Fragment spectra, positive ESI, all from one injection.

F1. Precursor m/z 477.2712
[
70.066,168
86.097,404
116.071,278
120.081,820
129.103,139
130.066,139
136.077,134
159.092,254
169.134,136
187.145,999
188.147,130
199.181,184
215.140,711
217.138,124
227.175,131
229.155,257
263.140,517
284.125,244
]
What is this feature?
Fragments: 187.145 C9H19N2O2+, 120.081 C8H10N+. Ion C24H37N4O6+, likely [M+H]+ of C24H36N4O6; structure open. Estimated probability 0.92. Elutes at 3.7 min.
Ranked candidates for C24H36N4O6 [M+H]+: CC(C)CC(NC(=O)C(N)C(C)O)C(=O)NC(Cc1ccccc1)C(=O)N1CCCC1C(=O)O (in silico): 0.10; CCC(C)C(NC(=O)C(N)C(C)O)C(=O)NC(Cc1ccccc1)C(=O)N1CCCC1C(=O)O (in silico): 0.08; none of these: 0.82

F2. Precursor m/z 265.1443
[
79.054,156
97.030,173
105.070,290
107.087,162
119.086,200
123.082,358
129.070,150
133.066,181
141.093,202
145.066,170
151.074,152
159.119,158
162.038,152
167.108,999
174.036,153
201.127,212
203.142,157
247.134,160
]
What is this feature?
Peaks explained: 201.127 C14H17O+, 167.108 C10H15O2+, 133.066 C9H9O+, 123.082 C8H11O+, 119.086 C9H11+, 105.070 C8H9+. Formula only (level 4): ion C15H21O4+; adduct uncertain. Elutes at 3.9 min.

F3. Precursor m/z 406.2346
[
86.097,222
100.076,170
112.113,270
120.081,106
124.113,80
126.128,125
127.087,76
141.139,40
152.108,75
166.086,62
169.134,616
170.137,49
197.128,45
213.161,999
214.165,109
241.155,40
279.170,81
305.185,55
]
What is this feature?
Assigned ions: 213.161 C11H21N2O2+, 169.134 C9H17N2O+. Ion C21H32N3O5+, likely [M+H]+ of C21H31N3O5; structure open. Estimated probability 0.93. Elutes at 4.0 min.

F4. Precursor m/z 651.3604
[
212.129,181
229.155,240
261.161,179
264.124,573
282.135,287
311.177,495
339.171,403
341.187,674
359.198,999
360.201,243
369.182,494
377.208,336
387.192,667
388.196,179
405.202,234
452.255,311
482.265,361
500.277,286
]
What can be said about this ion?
Main product ions: 500.277 C27H38N3O6+, 339.171 C20H23N2O3+, 311.177 C19H23N2O2+, 282.135 C14H20NO5+, 264.124 C14H18NO4+, 229.155 C11H21N2O3+. Ion C32H51N4O10+, likely [M+H]+ of C32H50N4O10; structure open. Estimated probability 0.94. Elutes at 3.9 min.
Ranked candidates for C32H50N4O10 [M+H]+: CC(C)CC(NC(=O)C(Cc1ccccc1)NCC(=O)C(O)C(O)C(O)CO)C(=O)NC(CC(C)C)C(=O)N1CCCC1C(=O)O (in silico): 0.18; none of these: 0.82

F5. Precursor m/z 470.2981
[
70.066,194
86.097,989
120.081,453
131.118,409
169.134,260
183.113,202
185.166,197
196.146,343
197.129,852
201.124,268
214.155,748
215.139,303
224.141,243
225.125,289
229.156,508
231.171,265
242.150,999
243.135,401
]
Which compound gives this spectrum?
Main product ions: 242.150 C11H20N3O3+, 197.129 C10H17N2O2+, 86.097 C5H12N+. Ion C22H40N5O6+, likely [M+H]+ of C22H39N5O6; structure open. Estimated probability 0.97. Elutes at 3.5 min.

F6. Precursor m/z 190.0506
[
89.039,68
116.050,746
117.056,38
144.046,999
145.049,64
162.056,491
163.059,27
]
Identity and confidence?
Main product ions: 162.056 C9H8NO2+, 144.046 C9H6NO+, 116.050 C8H6N+, 89.039 C7H5+. Neutral formula C10H7NO3 ([M+H]+); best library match Kynurenic acid, SMILES O=C(O)c1cc(O)c2ccccc2n1. Elutes at 3.6 min.

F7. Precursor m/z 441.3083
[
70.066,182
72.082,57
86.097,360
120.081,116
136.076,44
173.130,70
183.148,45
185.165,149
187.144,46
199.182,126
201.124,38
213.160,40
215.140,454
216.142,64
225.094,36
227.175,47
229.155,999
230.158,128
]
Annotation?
Fragment formulas: 229.155 C11H21N2O3+, 215.140 C10H19N2O3+, 199.182 C11H23N2O+, 185.165 C10H21N2O+, 86.097 C5H12N+, 70.066 C4H8N+. Ion C22H41N4O5+, likely [M+H]+ of C22H40N4O5; structure open. Estimated probability 0.95. Elutes at 3.6 min.

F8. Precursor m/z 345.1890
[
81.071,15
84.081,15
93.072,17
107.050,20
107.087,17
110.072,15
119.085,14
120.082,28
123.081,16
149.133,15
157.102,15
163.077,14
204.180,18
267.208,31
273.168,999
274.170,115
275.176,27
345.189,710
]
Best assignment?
Ion C15H30NaO7+, likely [M+Na]+ of C15H30O7; structure open. Estimated probability 0.95. Elutes at 4.0 min.
Ranked candidates for C15H30O7 [M+Na]+: CC(O)COC(C)COC(C)COC(C)COCCC(=O)O: 0.22; CC(O)COC(C)COC(C)COC(C)COC(C)C(=O)O (in silico): 0.12; CCCCOCCOCCOCCOCCOCCC(=O)O: 0.07; none of these: 0.59

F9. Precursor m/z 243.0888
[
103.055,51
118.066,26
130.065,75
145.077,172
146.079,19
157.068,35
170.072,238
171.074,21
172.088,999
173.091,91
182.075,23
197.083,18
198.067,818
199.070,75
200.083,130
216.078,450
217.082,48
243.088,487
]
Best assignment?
Fragment formulas: 198.067 C11H8N3O+, 172.088 C10H10N3+. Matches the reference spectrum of lumichrome. Formula C12H10N4O2, ion [M+H]+, structure c12nc3cc(C)c(C)cc3nc1[nH]c(=O)[nH]c2=O. Elutes at 3.7 min.

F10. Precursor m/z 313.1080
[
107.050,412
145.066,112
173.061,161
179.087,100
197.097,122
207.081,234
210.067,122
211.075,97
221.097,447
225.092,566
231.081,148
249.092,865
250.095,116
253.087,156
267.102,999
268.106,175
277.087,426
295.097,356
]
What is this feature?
Fragment formulas: 277.087 C18H13O3+, 267.102 C17H15O3+, 249.092 C17H13O2+, 225.092 C15H13O2+, 221.097 C16H13O+, 107.050 C7H7O+. Ion C18H17O5+, likely [M+H]+ of C18H16O5; structure open. Estimated probability 0.90. Elutes at 3.8 min.

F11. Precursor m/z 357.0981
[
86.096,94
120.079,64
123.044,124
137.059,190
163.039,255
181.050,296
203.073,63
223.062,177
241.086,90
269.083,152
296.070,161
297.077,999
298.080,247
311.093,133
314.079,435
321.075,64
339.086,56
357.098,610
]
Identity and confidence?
Ion formula C19H17O7+; adduct and structure open. Estimated probability 0.99. Elutes at 3.8 min.

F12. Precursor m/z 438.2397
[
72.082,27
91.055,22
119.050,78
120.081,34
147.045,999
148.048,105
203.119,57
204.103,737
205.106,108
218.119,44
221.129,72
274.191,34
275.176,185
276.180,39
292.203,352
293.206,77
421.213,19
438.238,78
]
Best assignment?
Main product ions: 204.103 C12H14NO2+, 147.045 C9H7O2+. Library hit: Dicoumaroyl Spermidine; C25H31N3O4; [M+H]+; O=C(C=Cc1ccc(O)cc1)NCCCCNCCCNC(=O)C=Cc1ccc(O)cc1. Elutes at 3.5 min.

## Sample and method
Organism: Mus musculus
Instrument: maXis
Study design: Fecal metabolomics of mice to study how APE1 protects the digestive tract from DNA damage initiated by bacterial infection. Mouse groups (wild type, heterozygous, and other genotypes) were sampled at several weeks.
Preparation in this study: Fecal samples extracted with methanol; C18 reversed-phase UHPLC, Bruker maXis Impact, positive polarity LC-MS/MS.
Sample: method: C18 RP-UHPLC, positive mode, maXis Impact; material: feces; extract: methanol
Project: SEED Mouse Fecal
Accession: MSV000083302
